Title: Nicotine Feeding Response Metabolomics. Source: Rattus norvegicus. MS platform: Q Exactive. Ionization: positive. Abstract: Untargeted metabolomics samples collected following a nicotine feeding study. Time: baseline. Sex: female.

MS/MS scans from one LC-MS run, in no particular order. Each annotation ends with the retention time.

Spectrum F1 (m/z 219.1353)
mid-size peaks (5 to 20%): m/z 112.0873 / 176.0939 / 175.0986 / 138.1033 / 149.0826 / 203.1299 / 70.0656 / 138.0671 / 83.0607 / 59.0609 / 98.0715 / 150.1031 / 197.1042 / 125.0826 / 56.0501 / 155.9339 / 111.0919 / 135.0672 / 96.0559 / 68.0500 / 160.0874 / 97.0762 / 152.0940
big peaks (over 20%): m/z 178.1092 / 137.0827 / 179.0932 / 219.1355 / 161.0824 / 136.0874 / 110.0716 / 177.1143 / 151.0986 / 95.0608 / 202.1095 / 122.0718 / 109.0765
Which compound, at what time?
The ion is C10H15N6+. (p = 0.97). It comes off at 8.0 min.
Peak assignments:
56.0501: C3H6N+
59.0609: C2H7N2+
68.0500: C4H6N+
70.0656: C4H8N+
83.0607: C4H7N2+
95.0608: C5H7N2+
96.0559: C4H6N3+
97.0762: C5H9N2+
98.0715: C4H8N3+
109.0765: C6H9N2+
110.0716: C5H8N3+
111.0919: C6H11N2+
112.0873: C5H10N3+
122.0718: C6H8N3+
125.0826: C5H9N4+
135.0672: C6H7N4+
136.0874: C7H10N3+
137.0827: C6H9N4+
138.1033: C7H12N3+
149.0826: C7H9N4+
150.1031: C8H12N3+
151.0986: C7H11N4+
152.0940: C6H10N5+
160.0874: C9H10N3+
161.0824: C8H9N4+
175.0986: C9H11N4+
176.0939: C8H10N5+
178.1092: C8H12N5+
202.1095: C10H12N5+
219.1355: C10H15N6+ precursor

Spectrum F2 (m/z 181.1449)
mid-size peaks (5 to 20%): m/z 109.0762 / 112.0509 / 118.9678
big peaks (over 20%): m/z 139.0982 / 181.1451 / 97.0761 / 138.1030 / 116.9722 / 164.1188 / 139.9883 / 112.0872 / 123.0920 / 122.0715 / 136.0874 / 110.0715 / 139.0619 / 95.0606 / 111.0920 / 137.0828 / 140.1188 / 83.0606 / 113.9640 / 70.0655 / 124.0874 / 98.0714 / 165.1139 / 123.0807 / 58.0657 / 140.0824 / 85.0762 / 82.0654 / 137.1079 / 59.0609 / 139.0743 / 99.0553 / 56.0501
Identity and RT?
Ion formula probably C9H17N4+. (p = 0.67). It comes off at 8.9 min.
Peak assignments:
56.0501: C3H6N+
58.0657: C3H8N+
59.0609: C2H7N2+
70.0655: C4H8N+
82.0654: C5H8N+
83.0606: C4H7N2+
85.0762: C4H9N2+
95.0606: C5H7N2+
97.0761: C5H9N2+
98.0714: C4H8N3+
109.0762: C6H9N2+
110.0715: C5H8N3+
111.0920: C6H11N2+
112.0872: C5H10N3+
122.0715: C6H8N3+
123.0920: C7H11N2+
124.0874: C6H10N3+
136.0874: C7H10N3+
137.0828: C6H9N4+
137.1079: C8H13N2+
138.1030: C7H12N3+
139.0982: C6H11N4+
140.1188: C7H14N3+
164.1188: C9H14N3+
165.1139: C8H13N4+
181.1451: C9H17N4+ precursor

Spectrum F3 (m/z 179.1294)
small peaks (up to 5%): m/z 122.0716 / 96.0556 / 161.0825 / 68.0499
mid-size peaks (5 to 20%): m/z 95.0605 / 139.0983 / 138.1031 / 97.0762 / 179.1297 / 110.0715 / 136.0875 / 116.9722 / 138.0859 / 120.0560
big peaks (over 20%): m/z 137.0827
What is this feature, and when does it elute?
The ion is C9H15N4+. (p = 1.00). It comes off at 7.6 min.
Peak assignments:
68.0499: C4H6N+
95.0605: C5H7N2+
96.0556: C4H6N3+
97.0762: C5H9N2+
110.0715: C5H8N3+
120.0560: C6H6N3+
122.0716: C6H8N3+
136.0875: C7H10N3+
137.0827: C6H9N4+
138.1031: C7H12N3+
139.0983: C6H11N4+
179.1297: C9H15N4+ precursor

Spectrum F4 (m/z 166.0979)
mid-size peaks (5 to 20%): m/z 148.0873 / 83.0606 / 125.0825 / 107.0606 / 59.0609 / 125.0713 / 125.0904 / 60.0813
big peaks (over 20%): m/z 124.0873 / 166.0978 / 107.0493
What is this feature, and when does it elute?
Ion C8H12N3O+, likely [M+H]+ of C8H11N3O; structure open. (p = 0.88). It comes off at 9.6 min.
Peak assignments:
59.0609: C2H7N2+
83.0606: C4H7N2+
107.0493: C7H7O+
107.0606: C6H7N2+
124.0873: C6H10N3+
125.0713: C6H9N2O+
148.0873: C8H10N3+
166.0978: C8H12N3O+ precursor
Structure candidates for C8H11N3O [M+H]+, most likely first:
N-(2,5-dimethylpyrimidin-4-yl)acetamide, CC(=O)Nc1nc(C)ncc1C (in silico): 0.09
CC(=O)Nc1cnc(C)nc1C (in silico): 0.04
CC(=O)Nc1nc(C)cnc1C (in silico): 0.04
something else: 0.83

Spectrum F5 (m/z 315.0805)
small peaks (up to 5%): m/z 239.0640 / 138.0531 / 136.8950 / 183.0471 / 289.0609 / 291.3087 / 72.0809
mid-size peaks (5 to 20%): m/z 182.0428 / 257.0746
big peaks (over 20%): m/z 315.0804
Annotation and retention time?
Putatively EDTA (C10H16N2O8, [M+Na]+): O=C(O)CN(CCN(CC(=O)O)CC(=O)O)CC(=O)O. Class: Organic acids and derivatives / Carboxylic acids and derivatives. It comes off at 11.5 min.
Peak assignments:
72.0809: C4H10N+
138.0531: C5H9NNaO2+
182.0428: C6H9NNaO4+
239.0640: C8H12N2NaO5+
257.0746: C8H14N2NaO6+
315.0804: C10H16N2NaO8+ precursor
